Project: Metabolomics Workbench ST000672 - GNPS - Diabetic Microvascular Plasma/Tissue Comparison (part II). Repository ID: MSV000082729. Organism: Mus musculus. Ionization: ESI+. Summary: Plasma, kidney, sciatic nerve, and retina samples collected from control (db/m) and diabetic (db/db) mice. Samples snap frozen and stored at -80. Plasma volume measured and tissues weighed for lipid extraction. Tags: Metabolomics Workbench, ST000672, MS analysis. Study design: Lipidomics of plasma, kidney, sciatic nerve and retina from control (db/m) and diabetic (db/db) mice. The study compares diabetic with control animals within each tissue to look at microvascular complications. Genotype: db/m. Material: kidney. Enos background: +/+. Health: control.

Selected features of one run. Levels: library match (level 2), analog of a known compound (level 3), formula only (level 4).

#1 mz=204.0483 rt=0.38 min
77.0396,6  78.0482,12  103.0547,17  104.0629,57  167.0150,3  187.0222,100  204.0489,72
Putatively 4-(2-Aminoethyl)benzenesulfonyl fluoride (C8H10FNO2S, [M+H]+): NCCc1ccc(S(=O)(=O)F)cc1. Belongs to Benzenoids / Benzene and substituted derivatives.
Assigned peaks: 187.0222 C8H8FO2S+ (loss of NH3); 204.0489 precursor

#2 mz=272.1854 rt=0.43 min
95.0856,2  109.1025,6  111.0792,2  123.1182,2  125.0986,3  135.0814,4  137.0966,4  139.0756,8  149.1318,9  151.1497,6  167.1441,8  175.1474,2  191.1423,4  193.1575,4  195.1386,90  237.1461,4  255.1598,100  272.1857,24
Ion formula C14H26NO4+; adduct and structure open.
Assigned peaks: 137.0966 C9H13O+; 139.0756 C8H11O2+; 149.1318 C11H17+; 167.1441 C11H19O+; 195.1386 C12H19O2+ (loss of C2H7NO2); 255.1598 C14H23O4+ (loss of NH3); 272.1857 precursor

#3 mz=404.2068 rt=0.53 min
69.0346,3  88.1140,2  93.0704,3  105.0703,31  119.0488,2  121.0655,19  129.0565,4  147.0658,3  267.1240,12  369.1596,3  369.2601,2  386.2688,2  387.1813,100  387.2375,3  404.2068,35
Ion C22H30NO6+, likely [M+NH4]+ of C22H26O6; structure open.
Assigned peaks: 105.0703 C8H9+; 121.0655 C8H9O+; 267.1240 C14H19O5+; 387.1813 C22H27O6+ (loss of NH3); 404.2068 precursor
Structure candidates for C22H26O6 [M+NH4]+, most likely first: Cc1ccc(C2OC3COC(c4ccc(C)cc4)OC3C(C(O)CO)O2)cc1 (0.47); Cc1cccc(C2OC3COC(c4cccc(C)c4)OC3C(C(O)CO)O2)c1 (0.06); Cc1ccccc1C1OC2COC(c3ccccc3C)OC2C(C(O)CO)O1 (0.05); Cc1ccc(C2OCC(C3OC(c4ccc(C)cc4)OC3C(O)CO)O2)cc1 (0.04); something else (0.38)

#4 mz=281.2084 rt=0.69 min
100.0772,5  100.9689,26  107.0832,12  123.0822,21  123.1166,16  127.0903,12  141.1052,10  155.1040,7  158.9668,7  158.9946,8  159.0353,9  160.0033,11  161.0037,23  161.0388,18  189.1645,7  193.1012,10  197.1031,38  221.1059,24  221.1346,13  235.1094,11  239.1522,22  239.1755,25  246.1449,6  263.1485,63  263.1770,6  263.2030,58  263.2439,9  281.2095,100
Unknown.

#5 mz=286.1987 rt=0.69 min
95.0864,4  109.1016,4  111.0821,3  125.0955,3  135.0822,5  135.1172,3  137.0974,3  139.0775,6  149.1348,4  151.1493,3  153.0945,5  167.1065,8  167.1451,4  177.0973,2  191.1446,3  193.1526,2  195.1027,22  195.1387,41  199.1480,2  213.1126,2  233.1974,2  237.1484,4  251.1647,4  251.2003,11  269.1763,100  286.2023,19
Ion C15H28NO4+, likely [M+NH4]+ of C15H24O4; structure open.
Assigned peaks: 167.1065 C10H15O2+; 195.1387 C12H19O2+ (loss of C3H9NO2); 237.1484 C14H21O3+ (loss of CH7NO); 269.1763 C15H25O4+ (loss of NH3); 286.2023 precursor

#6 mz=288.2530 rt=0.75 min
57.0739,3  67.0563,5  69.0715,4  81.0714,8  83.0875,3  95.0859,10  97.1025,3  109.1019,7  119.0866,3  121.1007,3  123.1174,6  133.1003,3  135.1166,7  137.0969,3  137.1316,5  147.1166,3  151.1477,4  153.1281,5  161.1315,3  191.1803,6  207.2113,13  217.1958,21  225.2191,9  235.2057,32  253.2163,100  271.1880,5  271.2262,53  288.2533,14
Level 3: related to the [M+NH4]+ ion of Nephrosteranic acid, CCCCCCCCCCCC1OC(=O)C(C)C1C(=O)O, with -CO (-27.9949 Da). That gives C16H30O3 ([M+NH4]+). The formula is firmer than the structure.
Assigned peaks: 95.0859 C7H11+; 109.1019 C8H13+; 119.0866 C9H11+; 121.1007 C9H13+; 123.1174 C9H15+; 135.1166 C10H15+; 137.0969 C9H13O+; 147.1166 C11H15+; 207.2113 C15H27+ (loss of CH7NO3); 217.1958 C16H25+ (loss of H9NO3); 235.2057 C16H27O+ (loss of 2 H2O + NH3); 253.2163 C16H29O2+ (loss of H2O + NH3); 271.2262 C16H31O3+ (loss of NH3); 288.2533 precursor

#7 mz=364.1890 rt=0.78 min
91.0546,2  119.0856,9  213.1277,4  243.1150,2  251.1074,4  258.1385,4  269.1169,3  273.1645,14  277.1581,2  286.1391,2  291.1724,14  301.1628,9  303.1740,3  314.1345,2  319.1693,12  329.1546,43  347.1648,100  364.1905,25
Ion formula C23H26NO3+; adduct and structure open.
Assigned peaks: 119.0856 C9H11+; 251.1074 C17H15O2+; 273.1645 C21H21+ (loss of C2H5NO3); 319.1693 C22H23O2+ (loss of CH3NO); 329.1546 C23H21O2+ (loss of H2O + NH3); 347.1648 C23H23O3+ (loss of NH3); 364.1905 precursor

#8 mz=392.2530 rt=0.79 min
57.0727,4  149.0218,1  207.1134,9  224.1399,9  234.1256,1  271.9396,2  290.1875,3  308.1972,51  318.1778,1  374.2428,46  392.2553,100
Ion formula C21H34N3O4+; adduct and structure open. Class: Benzene and substituted derivatives.
Assigned peaks: 207.1134 C11H15N2O2+; 224.1399 C11H18N3O2+; 290.1875 C16H24N3O2+; 308.1972 C16H26N3O3+ (loss of C5H8O); 374.2428 C21H32N3O3+ (loss of H2O); 392.2553 precursor

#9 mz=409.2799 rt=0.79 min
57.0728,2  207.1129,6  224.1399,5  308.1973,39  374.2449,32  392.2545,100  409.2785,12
Tentative composition C21H37N4O4+.
Assigned peaks: 207.1129 C11H15N2O2+; 224.1399 C11H18N3O2+; 308.1973 C16H26N3O3+; 374.2449 C21H32N3O3+ (loss of H2O + NH3); 392.2545 C21H34N3O4+ (loss of NH3); 409.2785 precursor

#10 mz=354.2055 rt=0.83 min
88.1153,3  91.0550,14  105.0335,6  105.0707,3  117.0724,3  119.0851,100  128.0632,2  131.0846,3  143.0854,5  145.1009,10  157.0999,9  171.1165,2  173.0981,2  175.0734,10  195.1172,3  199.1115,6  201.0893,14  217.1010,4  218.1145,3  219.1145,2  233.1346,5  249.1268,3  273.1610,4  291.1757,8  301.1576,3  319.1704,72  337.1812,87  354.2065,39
Ion formula C22H28NO3+; adduct and structure open.
Assigned peaks: 91.0550 C7H7+; 105.0335 C7H5O+; 119.0851 C9H11+; 143.0854 C11H11+; 145.1009 C11H13+; 199.1115 C14H15O+; 291.1757 C21H23O+ (loss of CH5NO2); 319.1704 C22H23O2+ (loss of H2O + NH3); 337.1812 C22H25O3+ (loss of NH3); 354.2065 precursor

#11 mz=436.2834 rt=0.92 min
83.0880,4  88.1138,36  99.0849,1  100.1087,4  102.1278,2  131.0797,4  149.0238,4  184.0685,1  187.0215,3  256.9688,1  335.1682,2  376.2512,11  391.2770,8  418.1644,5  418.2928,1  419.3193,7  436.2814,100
Unknown.

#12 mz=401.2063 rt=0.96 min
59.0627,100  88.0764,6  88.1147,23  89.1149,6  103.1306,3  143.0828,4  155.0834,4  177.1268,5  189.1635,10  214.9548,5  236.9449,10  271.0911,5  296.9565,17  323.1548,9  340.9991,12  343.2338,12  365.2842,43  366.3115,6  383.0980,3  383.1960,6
Not annotated.

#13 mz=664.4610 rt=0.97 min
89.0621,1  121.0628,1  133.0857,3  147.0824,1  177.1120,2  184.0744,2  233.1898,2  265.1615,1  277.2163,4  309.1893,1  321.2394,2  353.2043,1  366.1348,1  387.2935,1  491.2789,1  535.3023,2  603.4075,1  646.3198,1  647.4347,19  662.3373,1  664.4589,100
Not annotated.

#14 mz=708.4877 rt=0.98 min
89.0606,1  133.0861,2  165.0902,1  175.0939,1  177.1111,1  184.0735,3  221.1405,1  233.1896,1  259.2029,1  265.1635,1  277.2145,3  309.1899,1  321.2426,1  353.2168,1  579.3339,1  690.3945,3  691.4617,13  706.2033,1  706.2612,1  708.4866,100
Ion C36H70NO12+, likely [M+NH4]+ of C36H66O12; structure open.
Assigned peaks: 89.0606 C4H9O2+; 133.0861 C6H13O3+; 233.1896 C16H25O+; 265.1635 C12H25O6+; 309.1899 C14H29O7+; 321.2426 C20H33O3+; 353.2168 C16H33O8+; 691.4617 C36H67O12+ (loss of NH3); 708.4866 precursor
Structure candidates for C36H66O12 [M+NH4]+, most likely first: CCCCCCCCc1ccc(OCCOCCOCCOCCOCCOCCOCCOCCOCCOCCOCCO)cc1 (0.30); Octoxynol-11, CC(C)(C)CC(C)(C)c1ccc(OCCOCCOCCOCCOCCOCCOCCOCCOCCOCCOCCO)cc1 (0.30); something else (0.40)

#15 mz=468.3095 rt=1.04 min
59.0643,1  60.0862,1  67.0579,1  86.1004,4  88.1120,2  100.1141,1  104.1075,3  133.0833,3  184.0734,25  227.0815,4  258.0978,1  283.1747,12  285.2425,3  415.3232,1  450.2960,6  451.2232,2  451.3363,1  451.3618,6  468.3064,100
Level 3: LPC 14:0 | C22H46NO7P | [M+H]+.
Assigned peaks: 88.1120 C5H14N+; 104.1075 C5H14NO+; 285.2425 C17H33O3+; 450.2960 C22H45NO6P+ (loss of H2O); 468.3064 precursor

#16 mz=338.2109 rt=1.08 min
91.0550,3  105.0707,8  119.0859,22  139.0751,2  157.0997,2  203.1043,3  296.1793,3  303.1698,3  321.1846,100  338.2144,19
Ion formula C22H28NO2+; adduct and structure open.
Assigned peaks: 105.0707 C8H9+; 119.0859 C9H11+; 321.1846 C22H25O2+ (loss of NH3); 338.2144 precursor

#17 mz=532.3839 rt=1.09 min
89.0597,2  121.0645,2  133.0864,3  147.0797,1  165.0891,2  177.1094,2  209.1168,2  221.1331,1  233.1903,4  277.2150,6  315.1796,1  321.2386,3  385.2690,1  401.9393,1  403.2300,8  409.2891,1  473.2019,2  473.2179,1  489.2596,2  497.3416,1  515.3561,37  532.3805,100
Unknown.

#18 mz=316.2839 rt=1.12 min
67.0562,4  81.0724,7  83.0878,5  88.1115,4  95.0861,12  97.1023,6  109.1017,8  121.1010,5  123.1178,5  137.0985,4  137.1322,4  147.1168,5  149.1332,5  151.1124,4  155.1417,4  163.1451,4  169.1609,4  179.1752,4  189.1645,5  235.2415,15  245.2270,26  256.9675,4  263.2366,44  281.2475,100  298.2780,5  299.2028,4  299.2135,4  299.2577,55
Ion C18H38NO3+, likely [M+NH4]+ of C18H34O3; structure open. Class: Fatty Acyls.
Assigned peaks: 95.0861 C7H11+; 109.1017 C8H13+; 121.1010 C9H13+; 123.1178 C9H15+; 147.1168 C11H15+; 149.1332 C11H17+; 235.2415 C17H31+ (loss of CH7NO3); 245.2270 C18H29+ (loss of H9NO3); 263.2366 C18H31O+ (loss of 2 H2O + NH3); 281.2475 C18H33O2+ (loss of H2O + NH3); 299.2577 C18H35O3+ (loss of NH3)
Structure candidates for C18H34O3 [M+NH4]+, most likely first: 10-Oxooctadecanoic acid, CCCCCCCCC(=O)CCCCCCCCC(=O)O (0.19); FA 18:1+1O, CCCCCCCCC1OC1CCCCCCCC(=O)O (0.13); 9-Oxooctadecanoic acid, CCCCCCCCCC(=O)CCCCCCCC(=O)O (0.10); 8-oxo-octadecanoic acid, CCCCCCCCCCC(=O)CCCCCCC(=O)O (0.03); 12-Oxooctadecanoic acid, CCCCCCC(=O)CCCCCCCCCCC(=O)O (0.03); something else (0.52)

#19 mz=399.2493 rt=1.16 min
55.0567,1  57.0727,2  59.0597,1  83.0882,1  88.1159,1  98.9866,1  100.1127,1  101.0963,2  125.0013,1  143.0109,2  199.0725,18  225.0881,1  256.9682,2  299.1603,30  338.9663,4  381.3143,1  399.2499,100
Neutral formula C18H39O7P ([M+H]+); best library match Tri(butoxyethyl)phosphate, SMILES CCCCOCCOP(=O)(OCCOCCCC)OCCOCCCC. The isomer CCCCOC(C)OP(=O)(OC(C)OCCCC)OC(C)OCCCC fits about as well. Class: Organic acids and derivatives / Organic phosphoric acids and derivatives.
Assigned peaks: 101.0963 C6H13O+; 143.0109 C2H8O5P+; 199.0725 C6H16O5P+; 225.0881 C8H18O5P+; 399.2499 precursor

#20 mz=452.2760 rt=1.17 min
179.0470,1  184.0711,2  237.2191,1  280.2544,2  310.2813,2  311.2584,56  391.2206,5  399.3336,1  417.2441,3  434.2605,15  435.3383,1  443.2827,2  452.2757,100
Fragments are those of a lysophosphatidylethanolamine. Mass fits LPE 16:1, C21H42NO7P, as [M+H]+. The chain is known only by its carbons and double bonds.
Assigned peaks: 311.2584 C19H35O3+; 452.2757 precursor

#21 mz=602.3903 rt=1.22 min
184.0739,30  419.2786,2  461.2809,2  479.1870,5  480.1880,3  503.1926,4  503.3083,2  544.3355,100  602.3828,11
No annotation.

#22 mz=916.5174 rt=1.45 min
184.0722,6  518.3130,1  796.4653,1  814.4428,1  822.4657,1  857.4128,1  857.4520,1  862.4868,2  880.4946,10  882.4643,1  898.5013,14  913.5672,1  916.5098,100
No confident match or formula.
